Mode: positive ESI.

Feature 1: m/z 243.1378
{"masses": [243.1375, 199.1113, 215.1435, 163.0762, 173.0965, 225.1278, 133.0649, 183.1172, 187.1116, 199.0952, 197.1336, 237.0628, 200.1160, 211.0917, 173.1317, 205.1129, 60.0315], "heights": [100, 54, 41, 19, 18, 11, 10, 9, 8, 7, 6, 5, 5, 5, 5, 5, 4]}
Composition C16H19O2+; not identified further. Eluted at 257 s.
Peaks:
243.1375 C16H19O2+ precursor
225.1278 C16H17O+ (H2O lost)
215.1435 C15H19O+ (CO lost)
199.1113 C14H15O+ (C2H4O lost)
187.1116 C13H15O+ (C3H4O lost)
183.1172 C14H15+ (C2H4O2 lost)
173.1317 C13H17+ (C3H2O2 lost)
173.0965 C12H13O+ (C4H6O lost)
163.0762 C10H11O2+ (C6H8 lost)
133.0649 C9H9O+ (C7H10O lost)
Possible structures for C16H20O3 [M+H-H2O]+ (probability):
C=C1OC2(O)CC3(C)C=COC=CC3(C)CC2=C1C 0.06
CC(C=Cc1c(C)cc(O)c(C)c1C)=CCC(=O)O 0.06
other 0.88

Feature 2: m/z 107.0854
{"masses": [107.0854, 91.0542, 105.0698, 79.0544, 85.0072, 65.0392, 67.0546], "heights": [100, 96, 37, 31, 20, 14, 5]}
Composition C8H11+; not identified further. Eluted at 333 s.
Peaks:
107.0854 C8H11+ precursor
91.0542 C7H7+ (CH4 lost)
79.0544 C6H7+ (C2H4 lost)
67.0546 C5H7+ (C3H4 lost)
65.0392 C5H5+ (C3H6 lost)

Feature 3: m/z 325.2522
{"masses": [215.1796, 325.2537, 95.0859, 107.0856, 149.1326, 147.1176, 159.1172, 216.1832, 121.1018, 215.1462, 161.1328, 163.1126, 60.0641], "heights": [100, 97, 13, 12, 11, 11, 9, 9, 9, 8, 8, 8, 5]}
Composition C23H33O+; not identified further. Eluted at 323 s.
Peaks:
325.2537 C23H33O+ precursor
215.1796 C16H23+ (C7H10O lost)
163.1126 C11H15O+ (C12H18 lost)
161.1328 C12H17+ (C11H16O lost)
159.1172 C12H15+ (C11H18O lost)
149.1326 C11H17+ (C12H16O lost)
147.1176 C11H15+ (C12H18O lost)
121.1018 C9H13+
107.0856 C8H11+
95.0859 C7H11+

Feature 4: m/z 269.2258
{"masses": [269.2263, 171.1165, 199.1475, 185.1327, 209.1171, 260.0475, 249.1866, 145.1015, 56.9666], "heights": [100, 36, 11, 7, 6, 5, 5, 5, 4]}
Composition C20H29+; not identified further. Eluted at 289 s.
Peaks:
269.2263 C20H29+ precursor
199.1475 C15H19+ (C5H10 lost)
185.1327 C14H17+ (C6H12 lost)
171.1165 C13H15+ (C7H14 lost)
145.1015 C11H13+ (C9H16 lost)

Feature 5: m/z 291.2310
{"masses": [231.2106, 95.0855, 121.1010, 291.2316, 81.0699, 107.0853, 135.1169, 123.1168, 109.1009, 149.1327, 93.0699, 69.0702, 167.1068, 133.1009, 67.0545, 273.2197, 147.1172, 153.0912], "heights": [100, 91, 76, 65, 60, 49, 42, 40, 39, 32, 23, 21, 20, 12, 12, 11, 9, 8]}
Composition C19H31O2+; not identified further. Eluted at 293 s.
Peaks:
291.2316 C19H31O2+ precursor
231.2106 C17H27+ (C2H4O2 lost)
167.1068 C10H15O2+ (C9H16 lost)
153.0912 C9H13O2+ (C10H18 lost)
149.1327 C11H17+ (C8H14O2 lost)
147.1172 C11H15+ (C8H16O2 lost)
135.1169 C10H15+ (C9H16O2 lost)
133.1009 C10H13+ (C9H18O2 lost)
123.1168 C9H15+ (C10H16O2 lost)
121.1010 C9H13+ (C10H18O2 lost)
109.1009 C8H13+ (C11H18O2 lost)
107.0853 C8H11+ (C11H20O2 lost)
95.0855 C7H11+ (C12H20O2 lost)
93.0699 C7H9+ (C12H22O2 lost)
81.0699 C6H9+
69.0702 C5H9+
67.0545 C5H7+
Possible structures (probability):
CC12CCC3C(CCC4CCCCC43C)C1CC(=O)OC2 as [M+H]+ 0.24
CC1(O)CCC2C(CCC3CCCCC32C)C1CCC(=O)O as [M+H-H2O]+ 0.03
other 0.73

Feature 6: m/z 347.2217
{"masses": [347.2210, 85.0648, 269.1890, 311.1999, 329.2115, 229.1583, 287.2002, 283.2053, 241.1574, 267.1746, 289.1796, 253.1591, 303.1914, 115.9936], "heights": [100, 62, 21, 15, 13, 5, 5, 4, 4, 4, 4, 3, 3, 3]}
C21H31O4+; most likely C21H30O4 as [M+H]+. No structure assigned. Class: Steroids and steroid derivatives. Eluted at 262 s.
Peaks:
347.2210 C21H31O4+ precursor
329.2115 C21H29O3+ (H2O lost)
311.1999 C21H27O2+ (2 H2O lost)
289.1796 C18H25O3+ (C3H6O lost)
287.2002 C19H27O2+ (C2H4O2 lost)
283.2053 C20H27O+ (CH2O2 + H2O lost)
269.1890 C19H25O+ (C2H6O3 lost)
267.1746 C19H23O+ (C2H8O3 lost)
253.1591 C18H21O+ (C3H10O3 lost)
229.1583 C16H21O+ (C5H10O3 lost)
85.0648 C5H9O+
Possible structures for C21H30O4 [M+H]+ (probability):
CC(=O)C1CCC2C3=CC(=O)C4CC(O)CCC4(C)C3C(O)CC12C 0.11
CC(=O)C1CCC2C3=CC(=O)C4CC(O)C(O)CC4(C)C3CCC12C 0.06
CC(=O)C1CCC2C3C(=O)C=C4CC(O)CCC4(C)C3C(O)CC12C 0.05
CC(=O)C1CCC2C3CC(O)C4=CC(=O)CC(O)C4(C)C3CCC12C 0.04
other 0.74

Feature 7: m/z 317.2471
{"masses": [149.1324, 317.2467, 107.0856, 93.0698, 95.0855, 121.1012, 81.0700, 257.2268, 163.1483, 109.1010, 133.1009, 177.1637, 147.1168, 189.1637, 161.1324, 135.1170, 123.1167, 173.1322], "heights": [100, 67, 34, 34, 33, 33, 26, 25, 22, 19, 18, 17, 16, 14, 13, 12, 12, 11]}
Composition C21H33O2+; not identified further. Eluted at 317 s.
Peaks:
317.2467 C21H33O2+ precursor
257.2268 C19H29+ (C2H4O2 lost)
189.1637 C14H21+ (C7H12O2 lost)
177.1637 C13H21+ (C8H12O2 lost)
173.1322 C13H17+ (C8H16O2 lost)
163.1483 C12H19+ (C9H14O2 lost)
161.1324 C12H17+ (C9H16O2 lost)
149.1324 C11H17+ (C10H16O2 lost)
147.1168 C11H15+ (C10H18O2 lost)
135.1170 C10H15+ (C11H18O2 lost)
133.1009 C10H13+ (C11H20O2 lost)
123.1167 C9H15+ (C12H18O2 lost)
121.1012 C9H13+ (C12H20O2 lost)
109.1010 C8H13+
107.0856 C8H11+
95.0855 C7H11+
93.0698 C7H9+
81.0700 C6H9+

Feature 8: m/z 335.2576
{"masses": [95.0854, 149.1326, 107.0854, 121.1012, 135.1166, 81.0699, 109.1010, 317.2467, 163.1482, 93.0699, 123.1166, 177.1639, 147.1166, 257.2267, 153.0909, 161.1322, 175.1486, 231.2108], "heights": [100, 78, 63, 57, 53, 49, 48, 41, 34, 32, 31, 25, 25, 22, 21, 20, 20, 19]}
Composition C21H35O3+; not identified further. Eluted at 292 s.
Peaks:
317.2467 C21H33O2+ (H2O lost)
257.2267 C19H29+ (C2H6O3 lost)
231.2108 C17H27+ (C4H8O3 lost)
177.1639 C13H21+ (C8H14O3 lost)
175.1486 C13H19+ (C8H16O3 lost)
163.1482 C12H19+ (C9H16O3 lost)
161.1322 C12H17+ (C9H18O3 lost)
153.0909 C9H13O2+ (C12H22O lost)
149.1326 C11H17+ (C10H18O3 lost)
147.1166 C11H15+ (C10H20O3 lost)
135.1166 C10H15+
123.1166 C9H15+
121.1012 C9H13+
109.1010 C8H13+
107.0854 C8H11+
95.0854 C7H11+
93.0699 C7H9+
81.0699 C6H9+

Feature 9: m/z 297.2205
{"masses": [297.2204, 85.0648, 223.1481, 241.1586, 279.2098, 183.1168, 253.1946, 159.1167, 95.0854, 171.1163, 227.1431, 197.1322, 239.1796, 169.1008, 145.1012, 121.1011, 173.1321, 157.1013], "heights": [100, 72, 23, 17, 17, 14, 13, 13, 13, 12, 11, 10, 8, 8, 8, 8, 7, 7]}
Composition C21H29O+; not identified further. Class: Steroids and steroid derivatives. Eluted at 302 s.
Peaks:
297.2204 C21H29O+ precursor
279.2098 C21H27+ (H2O lost)
253.1946 C19H25+ (C2H4O lost)
241.1586 C17H21O+ (C4H8 lost)
239.1796 C18H23+ (C3H6O lost)
227.1431 C16H19O+ (C5H10 lost)
223.1481 C17H19+ (C4H10O lost)
197.1322 C15H17+ (C6H12O lost)
183.1168 C14H15+ (C7H14O lost)
173.1321 C13H17+ (C8H12O lost)
171.1163 C13H15+ (C8H14O lost)
169.1008 C13H13+ (C8H16O lost)
159.1167 C12H15+ (C9H14O lost)
157.1013 C12H13+ (C9H16O lost)
145.1012 C11H13+ (C10H16O lost)
121.1011 C9H13+ (C12H16O lost)
95.0854 C7H11+
85.0648 C5H9O+

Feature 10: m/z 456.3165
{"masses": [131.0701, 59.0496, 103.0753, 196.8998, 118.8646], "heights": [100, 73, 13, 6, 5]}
C21H46NO9+; most likely C21H42O9 as [M+NH4]+. No structure assigned. Class: Organooxygen compounds. Eluted at 257 s.
Peaks:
131.0701 C6H11O3+
103.0753 C5H11O2+
59.0496 C3H7O+
Possible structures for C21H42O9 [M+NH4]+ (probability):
CC(O)COC(C)COC(C)COC(C)COC(C)COC(C)COC(C)C(=O)O (in silico) 0.15
CC(O)COC(C)COC(C)COC(C)COC(C)COC(C)COCCC(=O)O 0.05
other 0.80

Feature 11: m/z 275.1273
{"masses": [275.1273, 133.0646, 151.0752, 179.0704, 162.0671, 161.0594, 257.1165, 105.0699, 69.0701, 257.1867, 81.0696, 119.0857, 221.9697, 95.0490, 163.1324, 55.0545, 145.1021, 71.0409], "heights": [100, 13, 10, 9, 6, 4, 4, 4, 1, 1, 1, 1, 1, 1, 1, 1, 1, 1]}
Composition C16H19O4+; not identified further. Eluted at 265 s.
Peaks:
275.1273 C16H19O4+ precursor
257.1165 C16H17O3+ (H2O lost)
179.0704 C10H11O3+ (C6H8O lost)
162.0671 C10H10O2+•
161.0594 C10H9O2+ (C6H10O2 lost)
151.0752 C9H11O2+ (C7H8O2 lost)
145.1021 C11H13+ (C5H6O4 lost)
133.0646 C9H9O+ (C7H10O3 lost)
119.0857 C9H11+ (C7H8O4 lost)
105.0699 C8H9+ (C8H10O4 lost)
95.0490 C6H7O+ (C10H12O3 lost)
81.0696 C6H9+ (C10H10O4 lost)
69.0701 C5H9+
55.0545 C4H7+

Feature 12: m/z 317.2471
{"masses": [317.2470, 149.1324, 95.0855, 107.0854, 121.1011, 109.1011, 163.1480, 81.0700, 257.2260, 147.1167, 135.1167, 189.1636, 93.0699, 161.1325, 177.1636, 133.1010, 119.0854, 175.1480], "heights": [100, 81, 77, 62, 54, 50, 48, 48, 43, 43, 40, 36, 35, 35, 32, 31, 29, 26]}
Composition C21H33O2+; not identified further. Eluted at 292 s.
Peaks:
317.2470 C21H33O2+ precursor
257.2260 C19H29+ (C2H4O2 lost)
189.1636 C14H21+ (C7H12O2 lost)
177.1636 C13H21+ (C8H12O2 lost)
175.1480 C13H19+ (C8H14O2 lost)
163.1480 C12H19+ (C9H14O2 lost)
161.1325 C12H17+ (C9H16O2 lost)
149.1324 C11H17+ (C10H16O2 lost)
147.1167 C11H15+ (C10H18O2 lost)
135.1167 C10H15+ (C11H18O2 lost)
133.1010 C10H13+ (C11H20O2 lost)
121.1011 C9H13+ (C12H20O2 lost)
119.0854 C9H11+ (C12H22O2 lost)
109.1011 C8H13+
107.0854 C8H11+
95.0855 C7H11+
93.0699 C7H9+
81.0700 C6H9+

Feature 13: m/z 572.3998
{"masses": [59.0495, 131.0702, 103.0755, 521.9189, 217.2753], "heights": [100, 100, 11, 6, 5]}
C27H58NO11+; most likely C27H54O11 as [M+NH4]+. No structure assigned. Eluted at 297 s.
Peaks:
131.0702 C6H11O3+
103.0755 C5H11O2+
59.0495 C3H7O+
Possible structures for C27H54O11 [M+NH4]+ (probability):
CC(O)COC(C)COC(C)COC(C)COC(C)COC(C)COC(C)COC(C)COC(C)C(=O)O (in silico) 0.10
CC(O)COC(C)COC(C)COC(C)C(=O)OC(C)COC(C)COC(C)COC(C)COC(C)CO 0.08
CC(O)COC(C)COC(C)COC(C)COC(C)COC(C)COC(C)COC(C)COCCC(=O)O 0.07
other 0.75

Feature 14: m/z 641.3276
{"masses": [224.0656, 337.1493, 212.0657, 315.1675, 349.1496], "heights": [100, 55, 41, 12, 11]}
No confident match or formula. Eluted at 310 s.

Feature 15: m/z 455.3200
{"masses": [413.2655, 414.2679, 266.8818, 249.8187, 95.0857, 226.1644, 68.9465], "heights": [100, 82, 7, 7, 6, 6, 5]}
Unknown. Eluted at 326 s.

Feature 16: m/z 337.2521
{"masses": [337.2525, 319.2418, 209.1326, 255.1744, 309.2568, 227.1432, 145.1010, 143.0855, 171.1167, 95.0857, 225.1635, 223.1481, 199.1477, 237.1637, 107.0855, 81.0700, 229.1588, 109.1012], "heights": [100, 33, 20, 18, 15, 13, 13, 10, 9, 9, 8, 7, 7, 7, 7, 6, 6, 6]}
Composition C24H33O+; not identified further. Eluted at 325 s.
Peaks:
337.2525 C24H33O+ precursor
319.2418 C24H31+ (H2O lost)
309.2568 C23H33+ (CO lost)
255.1744 C18H23O+ (C6H10 lost)
237.1637 C18H21+ (C6H12O lost)
229.1588 C16H21O+ (C8H12 lost)
227.1432 C16H19O+ (C8H14 lost)
225.1635 C17H21+ (C7H12O lost)
223.1481 C17H19+ (C7H14O lost)
209.1326 C16H17+ (C8H16O lost)
199.1477 C15H19+ (C9H14O lost)
171.1167 C13H15+ (C11H18O lost)
145.1010 C11H13+ (C13H20O lost)
143.0855 C11H11+ (C13H22O lost)
109.1012 C8H13+
107.0855 C8H11+
95.0857 C7H11+
81.0700 C6H9+

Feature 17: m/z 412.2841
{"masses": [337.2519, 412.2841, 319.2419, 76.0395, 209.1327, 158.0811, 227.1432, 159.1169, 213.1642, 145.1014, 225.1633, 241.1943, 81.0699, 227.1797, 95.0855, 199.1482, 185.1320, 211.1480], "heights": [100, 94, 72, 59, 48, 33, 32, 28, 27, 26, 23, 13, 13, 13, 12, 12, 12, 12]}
Composition C26H38NO3+; not identified further. Class: Steroids and steroid derivatives. Eluted at 270 s.
Peaks:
412.2841 C26H38NO3+ precursor
337.2519 C24H33O+ (C2H5NO2 lost)
319.2419 C24H31+ (C2H7NO3 lost)
241.1943 C18H25+ (C8H13NO3 lost)
227.1797 C17H23+ (C9H15NO3 lost)
227.1432 C16H19O+ (C10H19NO2 lost)
225.1633 C17H21+ (C9H17NO3 lost)
213.1642 C16H21+ (C10H17NO3 lost)
211.1480 C16H19+
209.1327 C16H17+
199.1482 C15H19+
185.1320 C14H17+
159.1169 C12H15+
158.0811 C7H12NO3+
145.1014 C11H13+
95.0855 C7H11+
81.0699 C6H9+
76.0395 C2H6NO2+

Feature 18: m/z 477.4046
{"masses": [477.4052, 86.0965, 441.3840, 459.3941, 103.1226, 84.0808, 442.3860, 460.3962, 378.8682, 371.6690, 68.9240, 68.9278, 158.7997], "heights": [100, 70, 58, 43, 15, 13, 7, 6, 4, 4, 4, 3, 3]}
C29H53N2O3+; most likely C29H52N2O3 as [M+H]+. No structure assigned. Class: Steroids and steroid derivatives. Eluted at 280 s.
Peaks:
477.4052 C29H53N2O3+ precursor
459.3941 C29H51N2O2+ (H2O lost)
441.3840 C29H49N2O+ (2 H2O lost)
103.1226 C5H15N2+
86.0965 C5H12N+
84.0808 C5H10N+
Possible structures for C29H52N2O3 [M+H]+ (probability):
CC(CCC(=O)NCCCCCN)C1CCC2C3CC(O)C4CC(O)CCC4(C)C3CCC12C (in silico) 0.10
CC(CCC(=O)NCCCN(C)C)C1CCC2C3CCC4CC(O)CCC4(C)C3CC(O)C12C 0.05
other 0.85

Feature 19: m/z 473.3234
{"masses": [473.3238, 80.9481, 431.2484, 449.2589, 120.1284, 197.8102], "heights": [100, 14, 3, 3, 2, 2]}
Unassigned. Eluted at 310 s.

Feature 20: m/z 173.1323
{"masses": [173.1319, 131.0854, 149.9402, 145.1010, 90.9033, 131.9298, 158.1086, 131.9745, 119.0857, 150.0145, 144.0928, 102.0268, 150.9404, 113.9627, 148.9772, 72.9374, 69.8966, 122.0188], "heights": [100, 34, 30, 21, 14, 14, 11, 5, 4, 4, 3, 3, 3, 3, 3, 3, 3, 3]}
Composition C13H17+; not identified further. Eluted at 304 s.
Peaks:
173.1319 C13H17+ precursor
158.1086 C12H14+•
145.1010 C11H13+ (C2H4 lost)
144.0928 C11H12+•
131.0854 C10H11+ (C3H6 lost)
119.0857 C9H11+ (C4H6 lost)

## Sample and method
Source: Rattus
Mass spectrometer: Q Exactive
Study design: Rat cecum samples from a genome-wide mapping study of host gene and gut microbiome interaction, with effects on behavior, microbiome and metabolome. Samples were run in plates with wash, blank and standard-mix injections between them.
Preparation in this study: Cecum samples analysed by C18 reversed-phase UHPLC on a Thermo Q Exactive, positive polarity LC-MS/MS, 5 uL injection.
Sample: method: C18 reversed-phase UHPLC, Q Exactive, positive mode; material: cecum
Data set: SEED - Rat Cecum
